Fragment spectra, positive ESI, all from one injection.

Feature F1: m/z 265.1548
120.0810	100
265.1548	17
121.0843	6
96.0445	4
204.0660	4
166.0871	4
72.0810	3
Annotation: Formula C14H20N2O3, ion [M+H]+. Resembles Phenylalanylvaline (CC(C)C(NC(=O)C(N)Cc1ccccc1)C(=O)O) but not peak for peak; possibly an isomer. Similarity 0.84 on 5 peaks. Retention time: 1.6 min.
Peaks: m/z 72.0810 C4H10N+ | m/z 120.0810 C8H10N+ | m/z 265.1548 C14H21N2O3+ (precursor)

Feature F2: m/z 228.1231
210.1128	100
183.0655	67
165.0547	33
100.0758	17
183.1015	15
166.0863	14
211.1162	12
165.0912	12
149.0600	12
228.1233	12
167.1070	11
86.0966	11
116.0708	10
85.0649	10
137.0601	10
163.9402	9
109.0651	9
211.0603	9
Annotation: C11H18NO4+; most likely C11H17NO4 as [M+H]+. No structure assigned. Retention time: 1.6 min.
Peaks: m/z 85.0649 C5H9O+ | m/z 86.0966 C5H12N+ | m/z 100.0758 C5H10NO+ | m/z 109.0651 C7H9O+ | m/z 116.0708 C5H10NO2+ | m/z 137.0601 C8H9O2+ (C3H9NO2 lost) | m/z 149.0600 C9H9O2+ (C2H9NO2 lost) | m/z 165.0547 C9H9O3+ (C2H9NO lost) | m/z 165.0912 C10H13O2+ (CH5NO2 lost) | m/z 166.0863 C9H12NO2+ (C2H6O2 lost) | m/z 167.1070 C10H15O2+ (CH3NO2 lost) | m/z 183.0655 C9H11O4+ (C2H7N lost) | m/z 183.1015 C10H15O3+ (CH3NO lost) | m/z 210.1128 C11H16NO3+ (H2O lost) | m/z 228.1233 C11H18NO4+ (precursor)

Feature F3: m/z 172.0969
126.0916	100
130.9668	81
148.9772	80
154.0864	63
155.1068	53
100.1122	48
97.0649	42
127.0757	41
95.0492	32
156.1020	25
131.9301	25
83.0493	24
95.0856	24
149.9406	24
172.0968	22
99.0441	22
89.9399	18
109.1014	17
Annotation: Composition C8H14NO3+; not identified further. Retention time: 1.6 min.
Peaks: m/z 83.0493 C5H7O+ (C3H7NO2 lost) | m/z 95.0492 C6H7O+ (C2H7NO2 lost) | m/z 95.0856 C7H11+ (CH3NO3 lost) | m/z 97.0649 C6H9O+ (C2H5NO2 lost) | m/z 99.0441 C5H7O2+ (C3H7NO lost) | m/z 100.1122 C6H14N+ (C2O3 lost) | m/z 126.0916 C7H12NO+ (CH2O2 lost) | m/z 127.0757 C7H11O2+ (CH3NO lost) | m/z 154.0864 C8H12NO2+ (H2O lost) | m/z 172.0968 C8H14NO3+ (precursor)

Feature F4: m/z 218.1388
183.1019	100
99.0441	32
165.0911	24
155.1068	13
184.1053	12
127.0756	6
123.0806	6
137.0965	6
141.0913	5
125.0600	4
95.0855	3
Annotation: C10H20NO4+; most likely C10H16O4 as [M+NH4]+. No structure assigned. Retention time: 1.7 min.
Ranked candidates for C10H16O4 [M+NH4]+: 0.18 6,9-dioxo-decanoic acid, CC(=O)CCC(=O)CCCCC(=O)O | 0.82 not listed
Peaks: m/z 99.0441 C5H7O2+ | m/z 123.0806 C8H11O+ (C2H9NO3 lost) | m/z 127.0756 C7H11O2+ (C3H9NO2 lost) | m/z 137.0965 C9H13O+ (CH7NO3 lost) | m/z 141.0913 C8H13O2+ (C2H7NO2 lost) | m/z 155.1068 C9H15O2+ (CH5NO2 lost) | m/z 165.0911 C10H13O2+ (2 H2O + NH3 lost) | m/z 183.1019 C10H15O3+ (H2O + NH3 lost)

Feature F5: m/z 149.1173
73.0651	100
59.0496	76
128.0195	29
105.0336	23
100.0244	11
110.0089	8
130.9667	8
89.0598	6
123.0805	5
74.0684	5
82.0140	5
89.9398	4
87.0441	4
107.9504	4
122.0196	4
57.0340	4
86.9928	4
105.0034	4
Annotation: C7H17O3+; most likely C7H16O3 as [M+H]+. No structure assigned. Likely class: Organooxygen compounds. Retention time: 1.7 min.
Peaks: m/z 59.0496 C3H7O+ (C4H10O2 lost) | m/z 73.0651 C4H9O+ (C3H8O2 lost) | m/z 87.0441 C4H7O2+ (C3H10O lost) | m/z 89.0598 C4H9O2+ (C3H8O lost)

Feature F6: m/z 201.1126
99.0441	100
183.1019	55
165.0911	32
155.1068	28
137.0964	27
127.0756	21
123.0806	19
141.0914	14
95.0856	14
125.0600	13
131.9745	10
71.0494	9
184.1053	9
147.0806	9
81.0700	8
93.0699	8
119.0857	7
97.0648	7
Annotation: Composition C10H17O4+; not identified further. Retention time: 1.8 min.
Peaks: m/z 71.0494 C4H7O+ | m/z 81.0700 C6H9+ | m/z 93.0699 C7H9+ | m/z 95.0856 C7H11+ | m/z 97.0648 C6H9O+ | m/z 99.0441 C5H7O2+ | m/z 119.0857 C9H11+ (CH6O4 lost) | m/z 123.0806 C8H11O+ (C2H6O3 lost) | m/z 125.0600 C7H9O2+ (C3H8O2 lost) | m/z 127.0756 C7H11O2+ (C3H6O2 lost) | m/z 137.0964 C9H13O+ (CH2O2 + H2O lost) | m/z 141.0914 C8H13O2+ (C2H4O2 lost) | m/z 147.0806 C10H11O+ (3 H2O lost) | m/z 155.1068 C9H15O2+ (CH2O2 lost) | m/z 165.0911 C10H13O2+ (2 H2O lost) | m/z 183.1019 C10H15O3+ (H2O lost)

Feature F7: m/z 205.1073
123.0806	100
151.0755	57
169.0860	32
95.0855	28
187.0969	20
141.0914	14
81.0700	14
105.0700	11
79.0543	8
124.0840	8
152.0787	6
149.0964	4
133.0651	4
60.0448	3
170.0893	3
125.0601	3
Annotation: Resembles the [M+H]+ spectrum of Hydroxysebacic acid (O=C(O)CCCCCCC(O)CC(=O)O, m/z 219.1227); the precursor differs by -CH2. Ion C9H17O5+, neutral C9H16O5. The formula is firmer than the structure. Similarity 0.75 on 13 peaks. Retention time: 1.8 min.
Peaks: m/z 79.0543 C6H7+ | m/z 81.0700 C6H9+ | m/z 95.0855 C7H11+ | m/z 105.0700 C8H9+ | m/z 123.0806 C8H11O+ (CH6O4 lost) | m/z 133.0651 C9H9O+ (H8O4 lost) | m/z 141.0914 C8H13O2+ (CH2O2 + H2O lost) | m/z 151.0755 C9H11O2+ (3 H2O lost) | m/z 169.0860 C9H13O3+ (2 H2O lost) | m/z 187.0969 C9H15O4+ (H2O lost)

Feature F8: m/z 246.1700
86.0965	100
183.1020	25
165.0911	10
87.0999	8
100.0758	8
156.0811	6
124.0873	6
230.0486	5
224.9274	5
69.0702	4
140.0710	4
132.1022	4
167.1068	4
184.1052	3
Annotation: Composition C12H24NO4+; not identified further. Likely class: Carboxylic acids and derivatives. Retention time: 1.8 min.
Peaks: m/z 69.0702 C5H9+ | m/z 86.0965 C5H12N+ | m/z 100.0758 C5H10NO+ | m/z 165.0911 C10H13O2+ (C2H11NO2 lost) | m/z 183.1020 C10H15O3+ (C2H9NO lost)

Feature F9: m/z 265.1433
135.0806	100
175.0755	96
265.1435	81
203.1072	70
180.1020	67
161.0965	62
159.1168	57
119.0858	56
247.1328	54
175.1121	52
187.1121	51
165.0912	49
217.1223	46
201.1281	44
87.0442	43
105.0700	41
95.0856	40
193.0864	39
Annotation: The ion is best explained as C15H21O4+. Retention time: 1.8 min.
Peaks: m/z 87.0442 C4H7O2+ | m/z 95.0856 C7H11+ | m/z 105.0700 C8H9+ | m/z 119.0858 C9H11+ | m/z 135.0806 C9H11O+ | m/z 159.1168 C12H15+ | m/z 161.0965 C11H13O+ | m/z 165.0912 C10H13O2+ | m/z 175.0755 C11H11O2+ (C4H10O2 lost) | m/z 175.1121 C12H15O+ (C3H6O3 lost) | m/z 187.1121 C13H15O+ (C2H6O3 lost) | m/z 193.0864 C11H13O3+ (C4H8O lost) | m/z 201.1281 C14H17O+ (CH2O2 + H2O lost) | m/z 203.1072 C13H15O2+ (C2H6O2 lost) | m/z 217.1223 C14H17O2+ (CH4O2 lost) | m/z 247.1328 C15H19O3+ (H2O lost) | m/z 265.1435 C15H21O4+ (precursor)

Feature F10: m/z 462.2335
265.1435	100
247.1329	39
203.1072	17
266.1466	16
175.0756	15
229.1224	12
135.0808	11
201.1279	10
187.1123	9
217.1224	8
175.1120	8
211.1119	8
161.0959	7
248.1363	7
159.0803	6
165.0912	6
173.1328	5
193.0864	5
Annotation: C21H36NO10+; most likely C21H32O10 as [M+NH4]+. No structure assigned. Likely class: Prenol lipids. Retention time: 1.8 min.
Ranked candidates for C21H32O10 [M+NH4]+: 0.28 dihydrophaseic acid 4-O-glucoside, CC(C=CC1(O)C2(C)COC1(C)CC(OC1OC(CO)C(O)C(O)C1O)C2)=CC(=O)O | 0.05 CC1C2(OC3OC(CO)C(O)C(O)C3O)CC34CC(=O)OC3(CC(O)C4C)C1(C)CO2 | 0.67 not listed
Peaks: m/z 135.0808 C9H11O+ | m/z 159.0803 C11H11O+ | m/z 161.0959 C11H13O+ | m/z 165.0912 C10H13O2+ | m/z 173.1328 C13H17+ | m/z 175.0756 C11H11O2+ | m/z 175.1120 C12H15O+ | m/z 187.1123 C13H15O+ | m/z 193.0864 C11H13O3+ | m/z 201.1279 C14H17O+ | m/z 203.1072 C13H15O2+ | m/z 211.1119 C15H15O+ | m/z 217.1224 C14H17O2+ | m/z 229.1224 C15H17O2+ | m/z 247.1329 C15H19O3+ | m/z 265.1435 C15H21O4+

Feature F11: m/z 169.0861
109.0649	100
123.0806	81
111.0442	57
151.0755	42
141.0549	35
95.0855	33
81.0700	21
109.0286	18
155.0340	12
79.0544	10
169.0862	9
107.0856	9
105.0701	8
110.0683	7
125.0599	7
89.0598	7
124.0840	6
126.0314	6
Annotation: Composition C9H13O3+; not identified further. Retention time: 1.9 min.
Peaks: m/z 79.0544 C6H7+ (C3H6O3 lost) | m/z 81.0700 C6H9+ (C3H4O3 lost) | m/z 89.0598 C4H9O2+ (C5H4O lost) | m/z 95.0855 C7H11+ (C2H2O3 lost) | m/z 105.0701 C8H9+ (CH2O2 + H2O lost) | m/z 107.0856 C8H11+ (CH2O3 lost) | m/z 109.0286 C6H5O2+ (C3H8O lost) | m/z 109.0649 C7H9O+ (C2H4O2 lost) | m/z 111.0442 C6H7O2+ (C3H6O lost) | m/z 123.0806 C8H11O+ (CH2O2 lost) | m/z 125.0599 C7H9O2+ (C2H4O lost) | m/z 141.0549 C7H9O3+ (C2H4 lost) | m/z 151.0755 C9H11O2+ (H2O lost) | m/z 169.0862 C9H13O3+ (precursor)

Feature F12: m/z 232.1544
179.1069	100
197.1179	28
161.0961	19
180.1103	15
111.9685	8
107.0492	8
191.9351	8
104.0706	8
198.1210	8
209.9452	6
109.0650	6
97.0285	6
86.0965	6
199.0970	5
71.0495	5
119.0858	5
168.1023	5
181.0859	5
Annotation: C11H22NO4+; most likely C11H18O4 as [M+NH4]+. No structure assigned. Retention time: 1.9 min.
Peaks: m/z 71.0495 C4H7O+ | m/z 97.0285 C5H5O2+ | m/z 107.0492 C7H7O+ | m/z 109.0650 C7H9O+ | m/z 119.0858 C9H11+ | m/z 161.0961 C11H13O+ (H9NO3 lost) | m/z 168.1023 C9H14NO2+ (C2H8O2 lost) | m/z 179.1069 C11H15O2+ (2 H2O + NH3 lost) | m/z 197.1179 C11H17O3+ (H2O + NH3 lost)

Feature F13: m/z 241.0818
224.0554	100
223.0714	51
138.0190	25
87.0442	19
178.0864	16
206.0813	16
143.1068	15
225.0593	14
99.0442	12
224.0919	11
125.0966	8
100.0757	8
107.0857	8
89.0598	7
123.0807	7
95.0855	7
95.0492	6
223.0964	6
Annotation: Composition C10H13N2O5+; not identified further. Retention time: 1.9 min.
Peaks: m/z 87.0442 C4H7O2+ | m/z 89.0598 C4H9O2+ | m/z 95.0492 C6H7O+ | m/z 95.0855 C7H11+ | m/z 99.0442 C5H7O2+ | m/z 100.0757 C5H10NO+ | m/z 107.0857 C8H11+ | m/z 123.0807 C8H11O+ | m/z 125.0966 C8H13O+ | m/z 138.0190 C6H4NO3+ | m/z 223.0714 C10H11N2O4+ (H2O lost) | m/z 224.0554 C10H10NO5+ (NH3 lost)

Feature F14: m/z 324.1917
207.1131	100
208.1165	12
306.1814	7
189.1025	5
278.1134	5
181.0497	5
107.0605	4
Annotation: Ion formula probably C16H26N3O4+. Retention time: 1.9 min.
Peaks: m/z 181.0497 C9H9O4+ | m/z 189.1025 C11H13N2O+ | m/z 207.1131 C11H15N2O2+ | m/z 306.1814 C16H24N3O3+ (H2O lost)

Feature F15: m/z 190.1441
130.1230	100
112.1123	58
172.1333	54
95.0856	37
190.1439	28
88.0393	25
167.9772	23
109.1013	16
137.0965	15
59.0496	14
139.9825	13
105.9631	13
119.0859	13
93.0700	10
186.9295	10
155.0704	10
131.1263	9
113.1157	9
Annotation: C9H20NO3+; most likely C9H19NO3 as [M+H]+. No structure assigned. Likely class: Carboxylic acids and derivatives. Retention time: 1.9 min.
Ranked candidates for C9H19NO3 [M+H]+: 0.13 CCCCCC(O)C(N)CC(=O)O (in silico) | 0.87 not listed
Peaks: m/z 59.0496 C3H7O+ | m/z 88.0393 C3H6NO2+ | m/z 93.0700 C7H9+ (C2H11NO3 lost) | m/z 95.0856 C7H11+ (C2H9NO3 lost) | m/z 109.1013 C8H13+ (CH7NO3 lost) | m/z 112.1123 C7H14N+ (C2H6O3 lost) | m/z 119.0859 C9H11+ (H9NO3 lost) | m/z 130.1230 C7H16NO+ (C2H4O2 lost) | m/z 137.0965 C9H13O+ (2 H2O + NH3 lost) | m/z 172.1333 C9H18NO2+ (H2O lost) | m/z 190.1439 C9H20NO3+ (precursor)

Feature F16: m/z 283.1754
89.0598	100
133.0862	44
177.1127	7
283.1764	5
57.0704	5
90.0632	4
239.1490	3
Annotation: C12H26O7, [M+H]+: Hexaethylene glycol or an isomer (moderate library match). OCCOCCOCCOCCOCCOCCO. Class: Organic oxygen compounds / Organooxygen compounds. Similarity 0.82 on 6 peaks. Retention time: 1.9 min.
Peaks: m/z 89.0598 C4H9O2+ | m/z 133.0862 C6H13O3+ | m/z 177.1127 C8H17O4+ | m/z 239.1490 C10H23O6+ (C2H4O lost) | m/z 283.1764 C12H27O7+ (precursor)

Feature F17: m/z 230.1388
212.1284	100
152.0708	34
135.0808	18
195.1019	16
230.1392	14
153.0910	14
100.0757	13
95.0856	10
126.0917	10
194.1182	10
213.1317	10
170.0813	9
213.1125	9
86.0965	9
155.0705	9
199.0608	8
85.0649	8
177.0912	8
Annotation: Composition C11H20NO4+; not identified further. Retention time: 2.0 min.
Peaks: m/z 85.0649 C5H9O+ | m/z 86.0965 C5H12N+ | m/z 95.0856 C7H11+ | m/z 100.0757 C5H10NO+ | m/z 126.0917 C7H12NO+ | m/z 135.0808 C9H11O+ (C2H9NO3 lost) | m/z 152.0708 C8H10NO2+ (C3H10O2 lost) | m/z 153.0910 C9H13O2+ (C2H7NO2 lost) | m/z 155.0705 C8H11O3+ (C3H9NO lost) | m/z 170.0813 C8H12NO3+ (C3H8O lost) | m/z 177.0912 C11H13O2+ (2 H2O + NH3 lost) | m/z 194.1182 C11H16NO2+ (2 H2O lost) | m/z 195.1019 C11H15O3+ (H2O + NH3 lost) | m/z 212.1284 C11H18NO3+ (H2O lost) | m/z 213.1125 C11H17O4+ (NH3 lost) | m/z 230.1392 C11H20NO4+ (precursor)

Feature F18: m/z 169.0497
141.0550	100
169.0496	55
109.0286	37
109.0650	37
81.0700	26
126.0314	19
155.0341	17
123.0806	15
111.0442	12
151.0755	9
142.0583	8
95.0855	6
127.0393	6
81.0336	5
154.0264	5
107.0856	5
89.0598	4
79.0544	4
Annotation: C8H9O4+; most likely C8H8O4 as [M+H]+. No structure assigned. Retention time: 2.0 min.
Ranked candidates for C8H8O4 [M+H]+: 0.18 2,6-Dimethoxyquinone, COC1=CC(=O)C=C(OC)C1=O | 0.14 2,5-Dimethoxy-1,4-benzoquinone, COC1=CC(=O)C(OC)=CC1=O | 0.05 4,5-dimethoxycyclohexa-3,5-diene-1,2-dione, COC1=CC(=O)C(=O)C=C1OC | 0.04 3,5-dimethoxycyclohexa-3,5-diene-1,2-dione, COC1=CC(=O)C(=O)C(OC)=C1 | 0.59 not listed
Peaks: m/z 79.0544 C6H7+ (C2H2O4 lost) | m/z 81.0336 C5H5O+ (C3H4O3 lost) | m/z 81.0700 C6H9+ (C2O4 lost) | m/z 109.0286 C6H5O2+ (C2H4O2 lost) | m/z 111.0442 C6H7O2+ (C2H2O2 lost) | m/z 126.0314 C6H6O3+• | m/z 127.0393 C6H7O3+ (C2H2O lost) | m/z 141.0550 C7H9O3+ (CO lost) | m/z 155.0341 C7H7O4+ (CH2 lost) | m/z 169.0496 C8H9O4+ (precursor)

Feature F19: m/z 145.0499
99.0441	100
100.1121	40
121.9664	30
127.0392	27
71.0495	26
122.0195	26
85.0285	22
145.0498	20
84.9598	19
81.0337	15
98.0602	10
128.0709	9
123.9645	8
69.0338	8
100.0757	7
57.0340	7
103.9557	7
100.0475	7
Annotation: Composition C6H9O4+; not identified further. Retention time: 2.0 min.
Peaks: m/z 57.0340 C3H5O+ (C3H4O3 lost) | m/z 69.0338 C4H5O+ (C2H4O3 lost) | m/z 71.0495 C4H7O+ (C2H2O3 lost) | m/z 81.0337 C5H5O+ (CH2O2 + H2O lost) | m/z 85.0285 C4H5O2+ (C2H4O2 lost) | m/z 99.0441 C5H7O2+ (CH2O2 lost) | m/z 127.0392 C6H7O3+ (H2O lost) | m/z 145.0498 C6H9O4+ (precursor)

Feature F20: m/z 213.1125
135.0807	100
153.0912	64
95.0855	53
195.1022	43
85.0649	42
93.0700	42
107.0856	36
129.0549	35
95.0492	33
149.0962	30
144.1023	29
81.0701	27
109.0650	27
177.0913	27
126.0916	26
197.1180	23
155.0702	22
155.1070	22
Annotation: Composition C11H17O4+; not identified further. Retention time: 2.0 min.
Peaks: m/z 81.0701 C6H9+ | m/z 85.0649 C5H9O+ | m/z 93.0700 C7H9+ | m/z 95.0492 C6H7O+ | m/z 95.0855 C7H11+ | m/z 107.0856 C8H11+ | m/z 109.0650 C7H9O+ | m/z 129.0549 C6H9O3+ (C5H8O lost) | m/z 135.0807 C9H11O+ (C2H6O3 lost) | m/z 149.0962 C10H13O+ (CH2O2 + H2O lost) | m/z 153.0912 C9H13O2+ (C2H4O2 lost) | m/z 155.0702 C8H11O3+ (C3H6O lost) | m/z 155.1070 C9H15O2+ (C2H2O2 lost) | m/z 177.0913 C11H13O2+ (2 H2O lost) | m/z 195.1022 C11H15O3+ (H2O lost)

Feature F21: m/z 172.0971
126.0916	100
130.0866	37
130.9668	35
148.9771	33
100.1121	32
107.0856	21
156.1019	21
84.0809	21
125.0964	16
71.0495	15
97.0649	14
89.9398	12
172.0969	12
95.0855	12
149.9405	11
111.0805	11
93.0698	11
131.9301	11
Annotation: Composition C8H14NO3+; not identified further. Retention time: 2.0 min.
Peaks: m/z 71.0495 C4H7O+ | m/z 84.0809 C5H10N+ (C3H4O3 lost) | m/z 93.0698 C7H9+ (CH5NO3 lost) | m/z 95.0855 C7H11+ (CH3NO3 lost) | m/z 97.0649 C6H9O+ (C2H5NO2 lost) | m/z 100.1121 C6H14N+ (C2O3 lost) | m/z 111.0805 C7H11O+ (CH3NO2 lost) | m/z 126.0916 C7H12NO+ (CH2O2 lost) | m/z 130.0866 C6H12NO2+ (C2H2O lost) | m/z 172.0969 C8H14NO3+ (precursor)

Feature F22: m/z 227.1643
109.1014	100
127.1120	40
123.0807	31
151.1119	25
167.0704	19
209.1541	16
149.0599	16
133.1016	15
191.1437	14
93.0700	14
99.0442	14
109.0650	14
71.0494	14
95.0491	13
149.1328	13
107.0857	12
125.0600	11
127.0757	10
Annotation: Composition C13H23O3+; not identified further. Retention time: 2.0 min.
Peaks: m/z 71.0494 C4H7O+ | m/z 93.0700 C7H9+ | m/z 95.0491 C6H7O+ | m/z 99.0442 C5H7O2+ | m/z 107.0857 C8H11+ | m/z 109.0650 C7H9O+ | m/z 109.1014 C8H13+ | m/z 123.0807 C8H11O+ | m/z 125.0600 C7H9O2+ | m/z 127.0757 C7H11O2+ | m/z 127.1120 C8H15O+ | m/z 133.1016 C10H13+ (C3H10O3 lost) | m/z 149.1328 C11H17+ (C2H6O3 lost) | m/z 151.1119 C10H15O+ (C3H8O2 lost) | m/z 191.1437 C13H19O+ (2 H2O lost) | m/z 209.1541 C13H21O2+ (H2O lost)

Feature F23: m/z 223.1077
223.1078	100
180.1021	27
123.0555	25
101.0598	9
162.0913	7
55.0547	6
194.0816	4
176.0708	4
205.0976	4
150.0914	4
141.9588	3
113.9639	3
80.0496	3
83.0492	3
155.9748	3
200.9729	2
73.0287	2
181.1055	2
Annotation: Composition C11H15N2O3+; not identified further. Retention time: 2.0 min.
Peaks: m/z 55.0547 C4H7+ | m/z 73.0287 C3H5O2+ | m/z 80.0496 C5H6N+ | m/z 83.0492 C5H7O+ | m/z 101.0598 C5H9O2+ | m/z 123.0555 C6H7N2O+ | m/z 150.0914 C9H12NO+ (C2H3NO2 lost) | m/z 162.0913 C10H12NO+ (CH3NO2 lost) | m/z 176.0708 C10H10NO2+ (CH5NO lost) | m/z 180.1021 C10H14NO2+ (HNCO lost) | m/z 194.0816 C10H12NO3+ (CH3N lost) | m/z 205.0976 C11H13N2O2+ (H2O lost) | m/z 223.1078 C11H15N2O3+ (precursor)

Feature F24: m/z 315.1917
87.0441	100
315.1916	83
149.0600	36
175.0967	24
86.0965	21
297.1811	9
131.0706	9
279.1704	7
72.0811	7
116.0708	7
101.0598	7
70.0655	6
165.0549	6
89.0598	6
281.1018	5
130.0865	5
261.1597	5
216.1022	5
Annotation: C15H27N2O5+; most likely C15H26N2O5 as [M+H]+. No structure assigned. Retention time: 2.1 min.
Peaks: m/z 70.0655 C4H8N+ | m/z 72.0811 C4H10N+ | m/z 86.0965 C5H12N+ | m/z 87.0441 C4H7O2+ | m/z 89.0598 C4H9O2+ | m/z 101.0598 C5H9O2+ | m/z 116.0708 C5H10NO2+ | m/z 130.0865 C6H12NO2+ | m/z 131.0706 C6H11O3+ | m/z 149.0600 C9H9O2+ | m/z 165.0549 C9H9O3+ | m/z 175.0967 C8H15O4+ | m/z 216.1022 C13H14NO2+ (C2H13NO3 lost) | m/z 261.1597 C15H21N2O2+ (3 H2O lost) | m/z 279.1704 C15H23N2O3+ (2 H2O lost) | m/z 297.1811 C15H25N2O4+ (H2O lost) | m/z 315.1916 C15H27N2O5+ (precursor)

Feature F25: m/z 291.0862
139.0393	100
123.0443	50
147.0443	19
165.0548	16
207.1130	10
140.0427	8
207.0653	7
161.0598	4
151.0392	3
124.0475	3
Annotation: [M+H]+, C15H14O6, Oc1cc(O)c2c(c1)OC(c1ccc(O)c(O)c1)C(O)C2, epicatechin [level 2] The spectrum does not separate it from 3`,4,4`,5,7-Pentahydroxyflavan (Oc1cc(O)c2c(c1)OC(c1ccc(O)c(O)c1)CC2O). Retention time: 2.1 min.
Peaks: m/z 123.0443 C7H7O2+ | m/z 139.0393 C7H7O3+ | m/z 147.0443 C9H7O2+ | m/z 151.0392 C8H7O3+ | m/z 161.0598 C10H9O2+ | m/z 165.0548 C9H9O3+ | m/z 207.0653 C11H11O4+ (C4H4O2 lost)

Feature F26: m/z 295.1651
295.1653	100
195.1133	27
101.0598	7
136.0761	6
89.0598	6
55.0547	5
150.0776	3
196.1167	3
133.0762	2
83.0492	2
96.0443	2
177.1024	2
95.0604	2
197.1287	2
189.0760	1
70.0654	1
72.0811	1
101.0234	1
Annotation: Composition C15H23N2O4+; not identified further. Retention time: 2.1 min.
Peaks: m/z 55.0547 C4H7+ | m/z 70.0654 C4H8N+ | m/z 72.0811 C4H10N+ | m/z 83.0492 C5H7O+ | m/z 95.0604 C5H7N2+ | m/z 96.0443 C5H6NO+ | m/z 101.0598 C5H9O2+ | m/z 133.0762 C8H9N2+ | m/z 136.0761 C8H10NO+ | m/z 177.1024 C10H13N2O+ | m/z 195.1133 C10H15N2O2+ | m/z 197.1287 C10H17N2O2+ (C5H6O2 lost) | m/z 295.1653 C15H23N2O4+ (precursor)

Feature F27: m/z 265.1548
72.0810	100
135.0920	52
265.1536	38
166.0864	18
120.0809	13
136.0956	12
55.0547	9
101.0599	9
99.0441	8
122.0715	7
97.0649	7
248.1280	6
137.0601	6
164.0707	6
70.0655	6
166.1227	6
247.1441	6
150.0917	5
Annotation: C14H21N2O3+; most likely C14H20N2O3 as [M+H]+. No structure assigned. Retention time: 2.1 min.
Ranked candidates for C14H20N2O3 [M+H]+: 0.20 Valylphenylalanine, CC(C)C(N)C(=O)NC(Cc1ccccc1)C(=O)O | 0.80 not listed
Peaks: m/z 55.0547 C4H7+ | m/z 70.0655 C4H8N+ | m/z 72.0810 C4H10N+ | m/z 97.0649 C6H9O+ | m/z 99.0441 C5H7O2+ | m/z 101.0599 C5H9O2+ | m/z 120.0809 C8H10N+ | m/z 135.0920 C8H11N2+ | m/z 137.0601 C8H9O2+ | m/z 150.0917 C9H12NO+ | m/z 164.0707 C9H10NO2+ | m/z 166.0864 C9H12NO2+ (C5H9NO lost) | m/z 166.1227 C10H16NO+ (C4H5NO2 lost) | m/z 247.1441 C14H19N2O2+ (H2O lost) | m/z 248.1280 C14H18NO3+ (NH3 lost) | m/z 265.1536 C14H21N2O3+ (precursor)

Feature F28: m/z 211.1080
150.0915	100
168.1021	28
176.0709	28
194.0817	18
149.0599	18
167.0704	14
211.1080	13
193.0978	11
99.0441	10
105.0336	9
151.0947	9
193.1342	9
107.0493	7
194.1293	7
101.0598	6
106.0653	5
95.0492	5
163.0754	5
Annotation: Composition C10H15N2O3+; not identified further. Retention time: 2.1 min.
Peaks: m/z 95.0492 C6H7O+ | m/z 99.0441 C5H7O2+ | m/z 101.0598 C5H9O2+ | m/z 105.0336 C7H5O+ | m/z 106.0653 C7H8N+ | m/z 107.0493 C7H7O+ | m/z 149.0599 C9H9O2+ (CH6N2O lost) | m/z 150.0915 C9H12NO+ (CH3NO2 lost) | m/z 167.0704 C9H11O3+ (CH4N2 lost) | m/z 168.1021 C9H14NO2+ (HNCO lost) | m/z 176.0709 C10H10NO2+ (H2O + NH3 lost) | m/z 193.0978 C10H13N2O2+ (H2O lost) | m/z 194.0817 C10H12NO3+ (NH3 lost) | m/z 211.1080 C10H15N2O3+ (precursor)

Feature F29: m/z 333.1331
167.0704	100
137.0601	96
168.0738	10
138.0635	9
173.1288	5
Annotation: Composition C18H21O6+; not identified further. Retention time: 2.1 min.
Peaks: m/z 137.0601 C8H9O2+ | m/z 167.0704 C9H11O3+

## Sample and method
Organism: Homo sapiens
Acquired on: Q Exactive
Study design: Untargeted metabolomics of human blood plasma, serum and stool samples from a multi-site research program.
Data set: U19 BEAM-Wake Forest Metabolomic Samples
